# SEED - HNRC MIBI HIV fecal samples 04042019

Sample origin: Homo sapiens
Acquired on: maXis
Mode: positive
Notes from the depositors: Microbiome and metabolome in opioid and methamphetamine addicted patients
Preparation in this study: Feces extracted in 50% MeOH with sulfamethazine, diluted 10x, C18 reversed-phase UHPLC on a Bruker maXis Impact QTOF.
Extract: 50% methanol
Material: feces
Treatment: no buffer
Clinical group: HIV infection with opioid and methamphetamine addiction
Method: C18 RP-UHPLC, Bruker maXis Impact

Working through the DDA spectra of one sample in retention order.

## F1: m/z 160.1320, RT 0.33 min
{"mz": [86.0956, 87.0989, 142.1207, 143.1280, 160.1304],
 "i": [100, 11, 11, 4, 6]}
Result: Ion formula C8H18NO2+; adduct and structure open. Confidence 0.99.
Peak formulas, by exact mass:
  86.0956: C5H12N+ (C3H6O2 lost)
  142.1207: C8H16NO+ (H2O lost)
  160.1304: C8H18NO2+ (precursor)

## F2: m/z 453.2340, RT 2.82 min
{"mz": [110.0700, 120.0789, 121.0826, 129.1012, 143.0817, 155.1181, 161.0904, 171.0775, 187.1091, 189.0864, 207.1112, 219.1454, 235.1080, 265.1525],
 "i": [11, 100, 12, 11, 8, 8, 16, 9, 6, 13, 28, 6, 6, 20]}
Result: C21H33N4O7+; most likely C21H32N4O7 as [M+H]+. No structure assigned. Class: Polypeptides. Confidence 0.98.
Chance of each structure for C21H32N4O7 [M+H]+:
  CC(C)C(NC(=O)C(Cc1ccccc1)NC(=O)C(CO)NC(=O)C(N)C(C)O)C(=O)O (in silico), p=21%
  something else, p=79%
Peak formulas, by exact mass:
  110.0700: C5H8N3+
  120.0789: C8H10N+
  129.1012: C6H13N2O+
  161.0904: C6H13N2O3+
  189.0864: C7H13N2O4+
  207.1112: C11H15N2O2+
  265.1525: C14H21N2O3+ (C7H12N2O4 lost)

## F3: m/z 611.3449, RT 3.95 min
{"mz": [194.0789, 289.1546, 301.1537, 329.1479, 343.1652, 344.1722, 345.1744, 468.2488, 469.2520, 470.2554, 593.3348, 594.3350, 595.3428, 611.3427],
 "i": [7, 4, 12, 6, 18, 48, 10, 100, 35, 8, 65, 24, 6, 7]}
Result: C33H47N4O7+; most likely C33H46N4O7 as [M+H]+. No structure assigned. Class: Tetrapyrroles and derivatives. Confidence 0.99.
Chance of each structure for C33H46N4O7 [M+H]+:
  CCC1C(C=C2NC(Cc3[nH]c(CC4NC(=O)C(C(C)O)=C4C)c(C)c3CCC(=O)O)=C(CCC(=O)O)C2C)NC(=O)C1C, p=6%
  CC=C1C(O)NC(Cc2[nH]c(C=c3[nH]c(=C(O)C4NC(=O)C(C)C4CC)c(C)c3CCC(=O)O)c(CCC(=O)O)c2C)C1C, p=6%
  something else, p=88%
Peak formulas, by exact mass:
  194.0789: C10H12NO3+
  301.1537: C17H21N2O3+
  329.1479: C18H21N2O4+
  343.1652: C24H23O2+
  344.1722: C22H22N3O+
  468.2488: C31H34NO3+ (C2H13N3O4 lost)
  594.3350: C33H46N4O6+•
  611.3427: C33H47N4O7+ (precursor)

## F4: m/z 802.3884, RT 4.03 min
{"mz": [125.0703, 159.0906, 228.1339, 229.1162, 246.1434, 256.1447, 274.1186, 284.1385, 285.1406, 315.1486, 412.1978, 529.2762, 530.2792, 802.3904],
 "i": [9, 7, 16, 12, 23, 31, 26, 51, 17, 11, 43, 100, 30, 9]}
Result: C40H52N9O9+; most likely C40H51N9O9 as [M+H]+. No structure assigned. Confidence 0.93.
Chance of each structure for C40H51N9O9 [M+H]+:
  CC(C)C(NC(=O)C(CCC(N)=O)NC(=O)C(Cc1c[nH]c2ccccc12)NC(=O)C1CCCN1C(=O)C(Cc1c[nH]c2ccccc12)NC(=O)C(N)CO)C(=O)O (in silico), p=18%
  something else, p=82%
Peak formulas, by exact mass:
  125.0703: C6H9N2O+
  159.0906: C10H11N2+
  229.1162: C10H17N2O4+
  802.3904: C40H52N9O9+ (precursor)

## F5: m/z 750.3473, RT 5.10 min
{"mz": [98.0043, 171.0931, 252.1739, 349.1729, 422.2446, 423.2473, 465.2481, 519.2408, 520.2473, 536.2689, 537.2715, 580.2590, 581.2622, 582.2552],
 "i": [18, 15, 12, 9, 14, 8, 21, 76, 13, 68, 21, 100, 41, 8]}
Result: C38H52N7O5S2+; most likely C38H51N7O5S2 as [M+H]+. No structure assigned. Class: Carboxylic acids and derivatives. Confidence 0.97.
Chance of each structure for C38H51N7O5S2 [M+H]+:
  CC(C)c1nc(CN(C)C(=O)NC(CCNCCO)C(=O)NC(CCC(Cc2ccccc2)NC(=O)OCc2cncs2)Cc2ccccc2)cs1, p=47%
  something else, p=53%
Peak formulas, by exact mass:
  98.0043: C4H4NS+
  171.0931: C8H15N2S+
  252.1739: C18H22N+

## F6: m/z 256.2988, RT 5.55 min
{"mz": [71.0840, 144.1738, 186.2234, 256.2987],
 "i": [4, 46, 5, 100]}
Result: Ion formula C17H38N+; adduct and structure open. Class: Organonitrogen compounds. Confidence 1.00.
Peak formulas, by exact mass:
  71.0840: C5H11+ (C12H27N lost)
  144.1738: C9H22N+ (C8H16 lost)
  256.2987: C17H38N+ (precursor)

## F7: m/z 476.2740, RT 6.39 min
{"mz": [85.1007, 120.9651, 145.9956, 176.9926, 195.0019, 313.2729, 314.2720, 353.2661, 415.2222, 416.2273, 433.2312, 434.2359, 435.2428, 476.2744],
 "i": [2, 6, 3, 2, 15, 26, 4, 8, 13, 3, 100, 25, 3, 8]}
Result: [M+Na]+ of LPE 16:0, C21H44NO7P; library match, given at the level the spectrum supports.
Peak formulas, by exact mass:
  85.1007: C6H13+
  145.9956: C2H6NNaO3P+
  195.0019: C3H9NaO6P+
  313.2729: C19H37O3+ (C2H7NNaO4P lost)
  433.2312: C19H39NaO7P+ (C2H5N lost)
  476.2744: C21H44NNaO7P+ (precursor)

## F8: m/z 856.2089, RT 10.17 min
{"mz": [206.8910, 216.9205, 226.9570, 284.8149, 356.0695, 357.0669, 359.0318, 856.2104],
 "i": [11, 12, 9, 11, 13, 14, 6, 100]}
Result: Unknown.

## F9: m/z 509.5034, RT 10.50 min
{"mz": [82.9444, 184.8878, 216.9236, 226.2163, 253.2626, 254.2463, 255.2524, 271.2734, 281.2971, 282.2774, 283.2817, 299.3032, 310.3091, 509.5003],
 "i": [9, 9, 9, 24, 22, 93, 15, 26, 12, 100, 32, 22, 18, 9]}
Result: C32H65N2O2+; most likely C32H64N2O2 as [M+H]+. No structure assigned. Class: Fatty Acyls. Confidence 0.95.
Chance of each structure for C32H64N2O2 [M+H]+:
  N-[2-(tetradecanoylamino)ethyl]hexadecanamide, CCCCCCCCCCCCCCCC(=O)NCCNC(=O)CCCCCCCCCCCCC, p=50%
  something else, p=50%
Peak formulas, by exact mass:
  253.2626: C16H33N2+
  254.2463: C16H32NO+
  271.2734: C16H35N2O+
  282.2774: C18H36NO+
  299.3032: C18H39N2O+
  310.3091: C20H40NO+ (C12H25NO lost)
  509.5003: C32H65N2O2+ (precursor)
